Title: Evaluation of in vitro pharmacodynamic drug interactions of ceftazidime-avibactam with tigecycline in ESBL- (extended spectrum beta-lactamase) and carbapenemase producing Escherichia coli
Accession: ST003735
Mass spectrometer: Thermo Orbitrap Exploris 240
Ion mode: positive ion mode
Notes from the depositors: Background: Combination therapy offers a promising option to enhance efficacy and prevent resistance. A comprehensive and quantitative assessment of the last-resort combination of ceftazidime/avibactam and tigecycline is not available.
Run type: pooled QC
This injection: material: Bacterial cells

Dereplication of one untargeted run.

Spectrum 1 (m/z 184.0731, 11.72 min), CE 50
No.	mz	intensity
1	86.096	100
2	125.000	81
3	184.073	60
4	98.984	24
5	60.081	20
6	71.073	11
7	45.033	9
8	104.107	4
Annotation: Composition C5H15NO4P+; not identified further. (p = 1.00).
Peak assignments: 45.033 C2H5O+ | 60.081 C3H10N+ | 86.096 C5H12N+ | 98.984 H4O4P+ | 104.107 C5H14NO+ | 125.000 C2H6O4P+ | 184.073 C5H15NO4P+ precursor

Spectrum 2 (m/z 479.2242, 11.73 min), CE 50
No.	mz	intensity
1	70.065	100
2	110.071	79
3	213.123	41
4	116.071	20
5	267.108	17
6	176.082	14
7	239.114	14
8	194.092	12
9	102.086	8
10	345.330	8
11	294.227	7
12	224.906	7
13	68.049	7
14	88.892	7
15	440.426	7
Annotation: Likely formula C21H30N6O7 ([M+H]+, ion C21H31N6O7+). (p = 0.98).
Peak assignments: 68.049 C4H6N+ | 70.065 C4H8N+ | 110.071 C5H8N3+ | 116.071 C5H10NO2+ | 176.082 C9H10N3O+ | 194.092 C9H12N3O2+ | 213.123 C10H17N2O3+ | 239.114 C10H15N4O3+ | 267.108 C11H15N4O4+

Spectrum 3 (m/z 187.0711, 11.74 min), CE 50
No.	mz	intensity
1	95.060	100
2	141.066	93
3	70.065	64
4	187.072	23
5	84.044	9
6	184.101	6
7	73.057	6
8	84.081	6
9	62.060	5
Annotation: Likely formula C7H10N2O4 ([M+H]+, ion C7H11N2O4+). Class: Carboxylic acids and derivatives. (p = 0.89).
Chance of each structure for C7H10N2O4 [M+H]+: CC1=NC(C(=O)O)CC(C(=O)O)N1 (in silico): 0.12 | O=C(O)C1=NCCCC(C(=O)O)N1 (in silico): 0.07 | other: 0.81
Peak assignments: 62.060 C2H8NO+ | 70.065 C4H8N+ | 84.044 C4H6NO+ | 84.081 C5H10N+ | 95.060 C5H7N2+ | 141.066 C6H9N2O2+ | 187.072 C7H11N2O4+ precursor

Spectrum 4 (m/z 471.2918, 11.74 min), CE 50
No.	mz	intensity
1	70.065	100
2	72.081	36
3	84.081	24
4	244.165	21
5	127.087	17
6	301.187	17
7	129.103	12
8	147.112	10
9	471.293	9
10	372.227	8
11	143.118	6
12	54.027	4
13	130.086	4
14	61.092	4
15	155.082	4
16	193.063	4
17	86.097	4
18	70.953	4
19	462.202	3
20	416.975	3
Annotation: Likely formula C21H38N6O6 ([M+H]+, ion C21H39N6O6+). (p = 0.99).
Chance of each structure for C21H38N6O6 [M+H]+: CC(NC(=O)C(N)C(C)C)C(=O)NCC(=O)N1CCCC1C(=O)NC(CCCCN)C(=O)O (in silico): 0.20 | other: 0.80
Peak assignments: 70.065 C4H8N+ | 72.081 C4H10N+ | 84.081 C5H10N+ | 127.087 C6H11N2O+ | 129.103 C6H13N2O+ | 130.086 C6H12NO2+ | 143.118 C7H15N2O+ | 147.112 C6H15N2O2+ | 155.082 C7H11N2O2+ | 244.165 C11H22N3O3+ | 301.187 C13H25N4O4+ | 471.293 C21H39N6O6+ precursor

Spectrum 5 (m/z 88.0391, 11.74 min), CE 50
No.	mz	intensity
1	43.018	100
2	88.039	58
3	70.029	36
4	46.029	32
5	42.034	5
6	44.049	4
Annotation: Composition C3H6NO2+; not identified further. May be an in-source fragment. (p = 0.99).
Peak assignments: 42.034 C2H4N+ | 43.018 C2H3O+ | 44.049 C2H6N+ | 46.029 CH4NO+ | 70.029 C3H4NO+ | 88.039 C3H6NO2+ precursor

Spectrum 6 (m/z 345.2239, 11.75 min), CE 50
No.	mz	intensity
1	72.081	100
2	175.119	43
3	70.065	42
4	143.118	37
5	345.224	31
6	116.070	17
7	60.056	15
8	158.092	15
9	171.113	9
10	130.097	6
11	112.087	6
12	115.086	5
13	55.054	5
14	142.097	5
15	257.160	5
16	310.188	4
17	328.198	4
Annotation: Likely formula C14H28N6O4 ([M+H]+, ion C14H29N6O4+). (p = 1.00).
Chance of each structure for C14H28N6O4 [M+H]+: alanylvalylarginine, CC(N)C(=O)NC(C(=O)NC(CCCN=C(N)N)C(=O)O)C(C)C: 0.38 | other: 0.62
Peak assignments: 55.054 C4H7+ | 70.065 C4H8N+ | 72.081 C4H10N+ | 112.087 C5H10N3+ | 115.086 C5H11N2O+ | 116.070 C5H10NO2+ | 130.097 C5H12N3O+ | 142.097 C6H12N3O+ | 143.118 C7H15N2O+ | 158.092 C6H12N3O2+ | 171.113 C8H15N2O2+ | 175.119 C6H15N4O2+ | 257.160 C11H21N4O3+ | 310.188 C14H24N5O3+ | 345.224 C14H29N6O4+ precursor

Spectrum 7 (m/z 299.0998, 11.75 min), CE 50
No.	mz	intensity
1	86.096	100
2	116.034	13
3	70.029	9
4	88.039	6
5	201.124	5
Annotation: Likely formula C9H19N2O7P ([M+H]+, ion C9H20N2O7P+). (p = 0.99).
Chance of each structure for C9H19N2O7P [M+H]+: CCC(C)C(N)C(=O)NC(COP(=O)(O)O)C(=O)O (in silico): 0.19 | CC(C)CC(N)C(=O)NC(COP(=O)(O)O)C(=O)O (in silico): 0.04 | other: 0.77
Peak assignments: 70.029 C3H4NO+ | 86.096 C5H12N+ | 88.039 C3H6NO2+ | 116.034 C4H6NO3+ | 201.124 C9H17N2O3+

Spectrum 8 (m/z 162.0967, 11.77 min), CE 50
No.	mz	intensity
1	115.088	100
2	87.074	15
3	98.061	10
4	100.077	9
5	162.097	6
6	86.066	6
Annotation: Unassigned.

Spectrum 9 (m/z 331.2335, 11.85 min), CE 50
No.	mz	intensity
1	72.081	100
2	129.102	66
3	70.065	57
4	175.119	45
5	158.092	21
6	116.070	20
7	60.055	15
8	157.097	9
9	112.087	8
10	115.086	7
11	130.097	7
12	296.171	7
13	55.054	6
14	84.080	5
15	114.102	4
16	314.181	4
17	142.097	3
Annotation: Likely formula C15H30N4O4 ([M+H]+, ion C15H31N4O4+). (p = 0.99).
Peak assignments: 55.054 C4H7+ | 70.065 C4H8N+ | 72.081 C4H10N+ | 84.080 C5H10N+ | 112.087 C5H10N3+ | 115.086 C5H11N2O+ | 116.070 C5H10NO2+ | 129.102 C6H13N2O+ | 130.097 C5H12N3O+ | 157.097 C7H13N2O2+ | 158.092 C6H12N3O2+ | 175.119 C6H15N4O2+

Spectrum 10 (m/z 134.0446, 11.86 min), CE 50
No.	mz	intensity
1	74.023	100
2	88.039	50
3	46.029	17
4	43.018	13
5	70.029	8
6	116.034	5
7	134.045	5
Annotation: Neutral formula C4H7NO4 ([M+H]+); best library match Aspartic acid, SMILES C(=O)(O)CC(N)C(=O)O. Regioisomers cannot be ruled out by MS2.
Peak assignments: 43.018 C2H3O+ | 46.029 CH4NO+ | 70.029 C3H4NO+ | 74.023 C2H4NO2+ | 88.039 C3H6NO2+ | 116.034 C4H6NO3+ | 134.045 C4H8NO4+ precursor

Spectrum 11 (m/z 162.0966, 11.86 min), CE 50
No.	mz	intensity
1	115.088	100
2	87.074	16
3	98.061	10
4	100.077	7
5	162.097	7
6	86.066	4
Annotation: No annotation.

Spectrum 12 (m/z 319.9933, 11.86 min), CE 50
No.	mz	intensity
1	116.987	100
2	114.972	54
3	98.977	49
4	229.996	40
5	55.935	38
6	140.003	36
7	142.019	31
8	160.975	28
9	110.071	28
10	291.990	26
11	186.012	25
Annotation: Not annotated.

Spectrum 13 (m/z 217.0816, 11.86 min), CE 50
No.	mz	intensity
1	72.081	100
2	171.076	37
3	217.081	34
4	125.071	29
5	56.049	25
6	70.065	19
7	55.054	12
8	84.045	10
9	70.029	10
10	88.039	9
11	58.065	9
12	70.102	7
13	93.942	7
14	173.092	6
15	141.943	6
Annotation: Composition C8H13N2O5+; not identified further. Class: Carboxylic acids and derivatives. May be an in-source fragment. (p = 0.99).
Peak assignments: 55.054 C4H7+ | 56.049 C3H6N+ | 58.065 C3H8N+ | 70.029 C3H4NO+ | 70.065 C4H8N+ | 72.081 C4H10N+ | 84.045 C4H6NO+ | 88.039 C3H6NO2+ | 125.071 C6H9N2O+ | 171.076 C7H11N2O3+ | 173.092 C7H13N2O3+ | 217.081 C8H13N2O5+ precursor

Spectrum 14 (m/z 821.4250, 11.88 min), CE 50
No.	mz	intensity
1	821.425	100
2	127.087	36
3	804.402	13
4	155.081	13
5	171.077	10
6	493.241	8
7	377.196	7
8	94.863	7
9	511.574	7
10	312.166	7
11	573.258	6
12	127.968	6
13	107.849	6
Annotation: Unknown.

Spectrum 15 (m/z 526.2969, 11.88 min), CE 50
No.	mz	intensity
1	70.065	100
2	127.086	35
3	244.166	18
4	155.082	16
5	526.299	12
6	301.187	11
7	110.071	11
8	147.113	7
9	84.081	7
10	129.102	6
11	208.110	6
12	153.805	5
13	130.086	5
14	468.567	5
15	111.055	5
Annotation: Likely formula C23H39N7O7 ([M+H]+, ion C23H40N7O7+). Class: Polypeptides. (p = 0.99).
Chance of each structure for C23H39N7O7 [M+H]+: CC(NC(=O)C1CCCN1C(=O)CN)C(=O)NCC(=O)N1CCCC1C(=O)NC(CCCCN)C(=O)O (in silico): 0.12 | other: 0.88
Peak assignments: 70.065 C4H8N+ | 84.081 C5H10N+ | 110.071 C5H8N3+ | 111.055 C5H7N2O+ | 127.086 C6H11N2O+ | 129.102 C6H13N2O+ | 130.086 C6H12NO2+ | 147.113 C6H15N2O2+ | 155.082 C7H11N2O2+ | 244.166 C11H22N3O3+ | 301.187 C13H25N4O4+ | 526.299 C23H40N7O7+ precursor

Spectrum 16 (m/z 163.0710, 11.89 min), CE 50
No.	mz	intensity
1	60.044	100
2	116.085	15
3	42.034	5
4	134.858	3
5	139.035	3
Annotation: Likely formula C5H10N2O4 ([M+H]+, ion C5H11N2O4+). Class: Carboxylic acids and derivatives. (p = 0.99).
Chance of each structure for C5H10N2O4 [M+H]+: Serylglycine, NC(CO)C(=O)NCC(=O)O: 0.34 | Glycyl-serine, NCC(=O)NC(CO)C(=O)O: 0.03 | other: 0.63
Peak assignments: 42.034 C2H4N+ | 60.044 C2H6NO+

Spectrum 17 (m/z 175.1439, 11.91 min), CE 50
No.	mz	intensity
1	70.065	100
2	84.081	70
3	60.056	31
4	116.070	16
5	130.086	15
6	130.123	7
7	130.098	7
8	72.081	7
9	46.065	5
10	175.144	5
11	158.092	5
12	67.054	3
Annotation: Composition C8H19N2O2+; not identified further. Class: Carboxylic acids and derivatives. (p = 1.00).
Peak assignments: 46.065 C2H8N+ | 70.065 C4H8N+ | 72.081 C4H10N+ | 84.081 C5H10N+ | 116.070 C5H10NO2+ | 130.086 C6H12NO2+ | 130.123 C7H16NO+ | 175.144 C8H19N2O2+ precursor

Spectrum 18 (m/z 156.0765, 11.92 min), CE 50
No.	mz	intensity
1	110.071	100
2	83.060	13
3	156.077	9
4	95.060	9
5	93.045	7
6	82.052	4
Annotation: histidine, C6H9N3O2, [M+H]+, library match (level 2). SMILES NC(Cc1cnc[nH]1)C(=O)O A positional isomer or stereoisomer could give the same spectrum. Belongs to Organic acids and derivatives > Carboxylic acids and derivatives.
Peak assignments: 83.060 C4H7N2+ (piece *Cc1cnc[nH]1) | 93.045 C5H5N2+ | 95.060 C5H7N2+ | 110.071 C5H8N3+ histidine immonium | 156.077 C6H10N3O2+ precursor
